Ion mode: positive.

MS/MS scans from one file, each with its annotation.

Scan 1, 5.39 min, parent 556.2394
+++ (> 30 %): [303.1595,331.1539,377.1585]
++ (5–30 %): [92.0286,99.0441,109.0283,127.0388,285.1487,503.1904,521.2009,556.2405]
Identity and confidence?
Peaks explained: 377.1585 C20H25O7+, 331.1539 C19H23O5+, 303.1595 C18H23O4+, 127.0388 C6H7O3+. Likely formula C26H34O12 ([M+NH4]+, ion C26H38NO12+).

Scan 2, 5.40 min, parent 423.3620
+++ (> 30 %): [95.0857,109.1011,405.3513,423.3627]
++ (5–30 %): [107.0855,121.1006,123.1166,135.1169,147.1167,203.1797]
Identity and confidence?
Peaks explained: 405.3513 C30H45+, 109.1011 C8H13+, 95.0857 C7H11+. Ion formula C30H47O+; adduct and structure open.

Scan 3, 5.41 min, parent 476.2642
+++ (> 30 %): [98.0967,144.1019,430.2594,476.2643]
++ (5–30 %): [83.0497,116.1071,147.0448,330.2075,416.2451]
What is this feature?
Fragment formulas: 430.2594 C25H36NO5+, 330.2075 C20H28NO3+, 147.0448 C9H7O2+, 144.1019 C7H14NO2+, 116.1071 C6H14NO+, 98.0967 C6H12N+. Ion formula C26H38NO7+; adduct and structure open.
Possible structures for C26H37NO7 [M+H]+ (probability): C=C1CC(OC(=O)C(C)=CC)C2C(CNC(C(=O)O)C(C)CC)C(=O)OC2C2C(=C)C(O)CC12 (in silico), p=0.21; something else, p=0.79

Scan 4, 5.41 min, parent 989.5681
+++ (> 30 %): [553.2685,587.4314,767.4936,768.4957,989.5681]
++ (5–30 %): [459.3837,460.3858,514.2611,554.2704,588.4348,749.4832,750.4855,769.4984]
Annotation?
Unassigned.

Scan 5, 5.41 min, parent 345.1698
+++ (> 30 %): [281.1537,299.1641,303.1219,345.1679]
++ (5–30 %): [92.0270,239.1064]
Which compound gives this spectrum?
Peaks explained: 303.1219 C17H19O5+, 299.1641 C19H23O3+, 281.1537 C19H21O2+, 239.1064 C16H15O2+. Ion formula C20H25O5+; adduct and structure open.

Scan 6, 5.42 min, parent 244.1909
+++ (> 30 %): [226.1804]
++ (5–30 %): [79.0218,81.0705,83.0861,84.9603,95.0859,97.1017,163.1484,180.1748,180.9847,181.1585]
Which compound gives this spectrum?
Fragment formulas: 226.1804 C13H24NO2+, 180.1748 C12H22N+, 163.1484 C12H19+, 83.0861 C6H11+. Likely formula C13H25NO3 ([M+H]+, ion C13H26NO3+). Class: Fatty Acyls.
Possible structures for C13H25NO3 [M+H]+ (probability): 13-amino-13-oxotridecanoic acid, NC(=O)CCCCCCCCCCCC(=O)O (in silico), p=0.21; something else, p=0.79

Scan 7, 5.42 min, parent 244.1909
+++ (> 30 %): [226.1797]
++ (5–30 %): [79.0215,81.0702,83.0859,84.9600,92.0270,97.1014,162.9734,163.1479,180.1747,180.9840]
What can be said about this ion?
Likely formula C13H25NO3 ([M+H]+, ion C13H26NO3+).

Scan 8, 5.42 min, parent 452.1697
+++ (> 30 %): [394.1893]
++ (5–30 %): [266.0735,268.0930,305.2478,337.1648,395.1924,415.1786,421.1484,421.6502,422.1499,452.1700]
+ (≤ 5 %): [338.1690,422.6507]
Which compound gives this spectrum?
No annotation.

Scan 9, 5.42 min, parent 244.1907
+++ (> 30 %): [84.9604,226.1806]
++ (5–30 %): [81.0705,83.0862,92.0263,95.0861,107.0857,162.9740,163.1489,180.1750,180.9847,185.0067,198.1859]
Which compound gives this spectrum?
Fragments: 226.1806 C13H24NO2+, 180.1750 C12H22N+, 163.1489 C12H19+, 81.0705 C6H9+. Likely formula C13H25NO3 ([M+H]+, ion C13H26NO3+).

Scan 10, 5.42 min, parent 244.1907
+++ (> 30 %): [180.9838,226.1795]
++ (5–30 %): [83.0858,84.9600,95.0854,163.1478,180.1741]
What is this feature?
Assigned ions: 226.1795 C13H24NO2+, 180.1741 C12H22N+. Likely formula C13H25NO3 ([M+H]+, ion C13H26NO3+).

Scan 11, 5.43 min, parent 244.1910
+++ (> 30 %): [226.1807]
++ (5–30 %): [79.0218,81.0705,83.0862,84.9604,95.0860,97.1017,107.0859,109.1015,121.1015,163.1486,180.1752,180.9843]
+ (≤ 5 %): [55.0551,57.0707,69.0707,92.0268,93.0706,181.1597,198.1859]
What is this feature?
Fragments: 226.1807 C13H24NO2+, 180.1752 C12H22N+, 163.1486 C12H19+, 81.0705 C6H9+. Likely formula C13H25NO3 ([M+H]+, ion C13H26NO3+).
Possible structures for C13H25NO3 [M+H]+ (probability): 13-amino-13-oxotridecanoic acid, NC(=O)CCCCCCCCCCCC(=O)O (in silico), p=0.21; something else, p=0.79

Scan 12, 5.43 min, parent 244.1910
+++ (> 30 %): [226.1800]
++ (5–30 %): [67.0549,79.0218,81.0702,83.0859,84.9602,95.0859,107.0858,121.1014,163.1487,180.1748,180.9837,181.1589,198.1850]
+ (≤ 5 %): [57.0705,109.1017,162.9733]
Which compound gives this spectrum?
Fragment formulas: 226.1800 C13H24NO2+, 180.1748 C12H22N+, 163.1487 C12H19+. Likely formula C13H25NO3 ([M+H]+, ion C13H26NO3+). Class: Fatty Acyls.
Possible structures for C13H25NO3 [M+H]+ (probability): 13-amino-13-oxotridecanoic acid, NC(=O)CCCCCCCCCCCC(=O)O (in silico), p=0.21; something else, p=0.79
